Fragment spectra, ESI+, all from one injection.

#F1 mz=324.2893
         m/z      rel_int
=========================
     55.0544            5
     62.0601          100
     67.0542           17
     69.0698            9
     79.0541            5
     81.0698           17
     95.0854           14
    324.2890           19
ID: Peaks explained: 81.0698 C6H9+, 67.0542 C5H7+, 62.0601 C2H8NO+. [M+H]+ of NAE 18:2, C20H37NO2. Estimated probability 0.99. It comes off at 8.2 min.

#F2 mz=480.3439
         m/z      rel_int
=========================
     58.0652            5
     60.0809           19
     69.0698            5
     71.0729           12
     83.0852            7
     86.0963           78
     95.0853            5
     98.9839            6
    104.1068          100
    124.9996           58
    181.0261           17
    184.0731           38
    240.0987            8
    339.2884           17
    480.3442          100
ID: Ion formula C24H51NO6P+; adduct and structure open. Estimated probability 1.00. It comes off at 8.2 min.

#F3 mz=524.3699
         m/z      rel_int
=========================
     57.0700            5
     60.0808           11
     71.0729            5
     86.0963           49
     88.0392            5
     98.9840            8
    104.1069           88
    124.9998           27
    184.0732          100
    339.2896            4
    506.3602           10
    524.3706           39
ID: lysophosphatidylcholine; LPC 18:0; C26H54NO7P; [M+H]+. It comes off at 8.2 min.

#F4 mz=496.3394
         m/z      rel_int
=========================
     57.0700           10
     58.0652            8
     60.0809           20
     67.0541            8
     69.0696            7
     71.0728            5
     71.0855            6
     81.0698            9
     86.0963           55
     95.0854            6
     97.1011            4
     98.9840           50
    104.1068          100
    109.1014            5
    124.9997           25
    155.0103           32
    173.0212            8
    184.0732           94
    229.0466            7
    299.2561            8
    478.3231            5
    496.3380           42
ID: LPC 16:0, C24H50NO7P, [M+H]+; lysophosphatidylcholine by its class-specific fragments. It comes off at 8.2 min.

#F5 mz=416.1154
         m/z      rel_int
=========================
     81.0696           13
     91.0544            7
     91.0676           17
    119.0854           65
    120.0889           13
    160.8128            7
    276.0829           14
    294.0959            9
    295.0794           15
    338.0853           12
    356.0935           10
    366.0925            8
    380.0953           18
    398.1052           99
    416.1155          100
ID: Likely formula C15H23NO11 ([M+Na]+, ion C15H23NNaO11+). Another ion of the same compound would help confirm this. Estimated probability 0.91. It comes off at 8.2 min.

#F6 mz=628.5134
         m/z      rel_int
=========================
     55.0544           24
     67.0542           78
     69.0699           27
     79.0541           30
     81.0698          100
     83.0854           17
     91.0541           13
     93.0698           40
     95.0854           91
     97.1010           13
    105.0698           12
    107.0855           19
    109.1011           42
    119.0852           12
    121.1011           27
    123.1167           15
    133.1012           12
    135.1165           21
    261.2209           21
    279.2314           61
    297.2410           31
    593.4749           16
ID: Likely formula C36H66O7 ([M+NH4]+, ion C36H70NO7+). Estimated probability 0.95. It comes off at 8.3 min.

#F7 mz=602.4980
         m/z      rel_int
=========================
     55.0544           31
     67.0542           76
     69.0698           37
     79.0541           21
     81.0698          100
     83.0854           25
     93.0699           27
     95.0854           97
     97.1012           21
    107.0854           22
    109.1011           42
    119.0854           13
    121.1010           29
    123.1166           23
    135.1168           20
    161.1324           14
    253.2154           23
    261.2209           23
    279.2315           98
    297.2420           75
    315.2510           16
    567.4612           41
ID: Likely formula C34H64O7 ([M+NH4]+, ion C34H68NO7+). Estimated probability 0.94. It comes off at 8.3 min.

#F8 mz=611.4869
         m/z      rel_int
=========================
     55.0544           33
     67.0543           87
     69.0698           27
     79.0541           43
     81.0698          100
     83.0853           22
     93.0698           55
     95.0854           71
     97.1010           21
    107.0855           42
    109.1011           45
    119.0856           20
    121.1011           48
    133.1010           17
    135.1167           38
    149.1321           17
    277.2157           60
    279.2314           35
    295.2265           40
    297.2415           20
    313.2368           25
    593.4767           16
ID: Assigned ions: 81.0698 C6H9+, 67.0543 C5H7+. Tentative composition C36H67O7+. Estimated probability 0.77. It comes off at 8.3 min.
Ranked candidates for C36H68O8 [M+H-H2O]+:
- 0.07 CCCCCC=CCC(O)C(O)CCCCCCCC(=O)OC(CCCCCCCC(=O)O)C(O)CCCCCCCCO (in silico)
- 0.06 CCCCCC=CCC(O)C(O)CCCCCCCC(=O)OC(CCCCCCCC(=O)O)C(O)CC(O)CCCCCC (in silico)
- 0.87 something else

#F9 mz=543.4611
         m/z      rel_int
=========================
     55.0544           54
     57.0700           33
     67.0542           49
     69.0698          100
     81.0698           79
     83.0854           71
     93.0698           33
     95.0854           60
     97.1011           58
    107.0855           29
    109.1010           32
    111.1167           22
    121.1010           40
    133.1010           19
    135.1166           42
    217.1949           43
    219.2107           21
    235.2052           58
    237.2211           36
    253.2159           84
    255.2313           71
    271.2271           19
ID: Formula only (level 4): C32H62O6, [M+H]+. It comes off at 8.3 min.

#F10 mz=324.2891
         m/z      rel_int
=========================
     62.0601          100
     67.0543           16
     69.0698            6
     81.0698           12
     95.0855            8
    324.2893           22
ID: Fragments: 81.0698 C6H9+, 67.0543 C5H7+, 62.0601 C2H8NO+. [M+H]+ of NAE 18:2, C20H37NO2. Estimated probability 0.99. It comes off at 8.3 min.

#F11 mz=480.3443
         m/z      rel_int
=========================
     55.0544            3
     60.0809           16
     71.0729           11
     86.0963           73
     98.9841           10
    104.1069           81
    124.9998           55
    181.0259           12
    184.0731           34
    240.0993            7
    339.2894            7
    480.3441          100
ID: Main product ions: 124.9998 C2H6O4P+, 104.1069 C5H14NO+, 86.0963 C5H12N+. Ion formula C24H51NO6P+; adduct and structure open. Likely class: Glycerophospholipids. Estimated probability 1.00. It comes off at 8.3 min.

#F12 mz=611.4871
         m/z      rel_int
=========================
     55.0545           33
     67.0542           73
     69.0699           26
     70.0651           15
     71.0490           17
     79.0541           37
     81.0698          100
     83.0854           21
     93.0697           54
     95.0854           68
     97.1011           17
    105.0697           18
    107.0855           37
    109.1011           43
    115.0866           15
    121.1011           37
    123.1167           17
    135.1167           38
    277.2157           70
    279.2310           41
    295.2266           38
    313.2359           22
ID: Level 4: C36H66O7 | [M+H]+. It comes off at 8.3 min.

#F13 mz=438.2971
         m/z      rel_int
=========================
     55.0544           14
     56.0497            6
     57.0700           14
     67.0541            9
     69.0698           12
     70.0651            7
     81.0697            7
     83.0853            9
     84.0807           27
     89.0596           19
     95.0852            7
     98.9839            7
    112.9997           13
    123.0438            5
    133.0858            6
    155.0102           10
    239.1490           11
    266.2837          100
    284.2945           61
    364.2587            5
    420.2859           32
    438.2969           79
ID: Tentative: LPE O-16:1 (C21H44NO6P, [M+H]+). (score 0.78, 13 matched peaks). It comes off at 8.3 min.

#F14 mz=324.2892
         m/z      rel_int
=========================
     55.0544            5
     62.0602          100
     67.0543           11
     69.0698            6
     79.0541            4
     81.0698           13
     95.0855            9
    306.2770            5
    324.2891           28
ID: Main product ions: 81.0698 C6H9+, 67.0543 C5H7+, 62.0602 C2H8NO+. [M+H]+ of NAE 18:2, C20H37NO2. Estimated probability 0.99. It comes off at 8.3 min.

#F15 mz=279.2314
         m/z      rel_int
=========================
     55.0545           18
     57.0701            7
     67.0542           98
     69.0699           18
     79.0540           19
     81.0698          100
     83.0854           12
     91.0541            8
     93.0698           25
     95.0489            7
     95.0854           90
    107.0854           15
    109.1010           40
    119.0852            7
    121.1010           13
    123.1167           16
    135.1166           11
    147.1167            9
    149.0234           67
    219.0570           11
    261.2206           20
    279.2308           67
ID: Ion formula C18H31O2+; adduct and structure open. Estimated probability 1.00. Co-elutes with F12, which gives this ion as a fragment: possibly formed in the source. It comes off at 8.3 min.

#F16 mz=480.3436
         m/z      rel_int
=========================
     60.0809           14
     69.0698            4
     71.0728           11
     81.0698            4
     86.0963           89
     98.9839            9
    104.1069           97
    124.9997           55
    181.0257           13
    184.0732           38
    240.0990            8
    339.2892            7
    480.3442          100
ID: Fragments: 124.9997 C2H6O4P+, 104.1069 C5H14NO+, 86.0963 C5H12N+. Ion formula C24H51NO6P+; adduct and structure open. Estimated probability 1.00. It comes off at 8.4 min.

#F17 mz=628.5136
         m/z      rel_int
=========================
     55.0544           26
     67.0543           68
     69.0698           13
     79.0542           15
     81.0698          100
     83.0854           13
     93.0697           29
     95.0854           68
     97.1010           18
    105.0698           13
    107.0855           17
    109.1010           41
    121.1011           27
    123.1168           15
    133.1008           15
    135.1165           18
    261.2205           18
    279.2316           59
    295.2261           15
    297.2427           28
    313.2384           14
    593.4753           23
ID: Likely formula C36H66O7 ([M+NH4]+, ion C36H70NO7+). Estimated probability 0.94. It comes off at 8.4 min.

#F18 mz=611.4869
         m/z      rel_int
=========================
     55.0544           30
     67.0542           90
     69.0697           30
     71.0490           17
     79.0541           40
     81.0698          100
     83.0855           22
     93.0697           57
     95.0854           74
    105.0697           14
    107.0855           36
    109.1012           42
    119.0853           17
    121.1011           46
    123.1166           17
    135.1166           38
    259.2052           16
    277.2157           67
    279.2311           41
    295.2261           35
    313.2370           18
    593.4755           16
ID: Tentative composition C36H67O7+. Estimated probability 0.77. It comes off at 8.4 min.
Ranked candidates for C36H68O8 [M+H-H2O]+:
- 0.07 CCCCCC=CCC(O)C(O)CCCCCCCC(=O)OC(CCCCCCCC(=O)O)C(O)CCCCCCCCO (in silico)
- 0.06 CCCCCC=CCC(O)C(O)CCCCCCCC(=O)OC(CCCCCCCC(=O)O)C(O)CC(O)CCCCCC (in silico)
- 0.87 something else

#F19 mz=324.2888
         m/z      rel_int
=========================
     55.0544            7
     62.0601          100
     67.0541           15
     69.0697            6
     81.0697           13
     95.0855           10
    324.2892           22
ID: Peaks explained: 67.0541 C5H7+, 62.0601 C2H8NO+. [M+H]+ of NAE 18:2, C20H37NO2. Estimated probability 0.99. It comes off at 8.4 min.

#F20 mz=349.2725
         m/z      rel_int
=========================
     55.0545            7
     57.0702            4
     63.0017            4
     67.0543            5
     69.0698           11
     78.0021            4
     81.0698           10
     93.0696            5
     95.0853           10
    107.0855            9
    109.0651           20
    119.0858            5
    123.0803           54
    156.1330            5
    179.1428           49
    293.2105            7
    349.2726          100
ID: Ion formula C22H37O3+; adduct and structure open. Likely class: Fatty Acyls. Estimated probability 1.00. It comes off at 8.4 min.

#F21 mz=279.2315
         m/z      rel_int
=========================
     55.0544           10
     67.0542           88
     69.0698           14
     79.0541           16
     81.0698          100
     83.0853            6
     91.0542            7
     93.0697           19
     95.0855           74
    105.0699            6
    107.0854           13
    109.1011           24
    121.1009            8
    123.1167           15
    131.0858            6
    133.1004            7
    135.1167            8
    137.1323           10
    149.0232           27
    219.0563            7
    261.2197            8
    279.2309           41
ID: Assigned ions: 109.1011 C8H13+, 95.0855 C7H11+, 81.0698 C6H9+, 67.0542 C5H7+. Ion formula C18H31O2+; adduct and structure open. Likely class: Fatty Acyls. Estimated probability 1.00. It comes off at 8.4 min.

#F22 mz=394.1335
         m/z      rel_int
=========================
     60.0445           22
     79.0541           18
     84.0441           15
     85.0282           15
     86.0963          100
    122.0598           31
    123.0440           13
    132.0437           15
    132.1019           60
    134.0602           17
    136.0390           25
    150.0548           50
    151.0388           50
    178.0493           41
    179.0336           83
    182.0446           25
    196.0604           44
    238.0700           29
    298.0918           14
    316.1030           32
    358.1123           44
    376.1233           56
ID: Ion formula C15H24NO11+; adduct and structure open. Estimated probability 1.00. It comes off at 8.4 min.

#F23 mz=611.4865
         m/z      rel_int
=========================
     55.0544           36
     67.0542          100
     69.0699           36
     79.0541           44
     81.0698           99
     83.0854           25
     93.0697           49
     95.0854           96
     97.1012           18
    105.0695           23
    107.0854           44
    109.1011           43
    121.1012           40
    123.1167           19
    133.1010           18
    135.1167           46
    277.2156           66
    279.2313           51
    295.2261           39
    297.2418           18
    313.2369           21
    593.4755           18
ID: Tentative composition C36H67O7+. Estimated probability 0.77. It comes off at 8.5 min.
Ranked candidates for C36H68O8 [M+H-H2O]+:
- 0.07 CCCCCC=CCC(O)C(O)CCCCCCCC(=O)OC(CCCCCCCC(=O)O)C(O)CCCCCCCCO (in silico)
- 0.06 CCCCCC=CCC(O)C(O)CCCCCCCC(=O)OC(CCCCCCCC(=O)O)C(O)CC(O)CCCCCC (in silico)
- 0.87 something else

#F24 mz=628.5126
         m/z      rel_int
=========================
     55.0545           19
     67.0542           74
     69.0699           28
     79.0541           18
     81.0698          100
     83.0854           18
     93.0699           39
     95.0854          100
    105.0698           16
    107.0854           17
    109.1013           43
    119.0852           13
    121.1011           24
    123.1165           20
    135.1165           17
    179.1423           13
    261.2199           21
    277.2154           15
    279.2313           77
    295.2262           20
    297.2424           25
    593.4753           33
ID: Likely formula C36H66O7 ([M+NH4]+, ion C36H70NO7+). Estimated probability 0.93. It comes off at 8.5 min.

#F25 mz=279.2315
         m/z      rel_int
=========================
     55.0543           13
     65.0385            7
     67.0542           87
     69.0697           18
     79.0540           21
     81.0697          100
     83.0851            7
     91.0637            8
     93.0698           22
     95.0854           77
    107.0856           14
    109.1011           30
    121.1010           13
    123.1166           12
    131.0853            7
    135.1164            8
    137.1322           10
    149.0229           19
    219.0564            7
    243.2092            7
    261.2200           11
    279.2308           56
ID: Ion formula C18H31O2+; adduct and structure open. Estimated probability 1.00. It comes off at 8.5 min.

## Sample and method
Sample origin: Mus musculus
Mass spectrometer: Q Exactive
Preparation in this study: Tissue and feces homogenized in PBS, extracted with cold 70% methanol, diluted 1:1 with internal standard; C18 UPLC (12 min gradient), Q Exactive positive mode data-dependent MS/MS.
Genotype: heterozygous Baat knockout
Material: feces
Extract: 70% methanol
Title: BAAT knockout mouse metabolome
Accession: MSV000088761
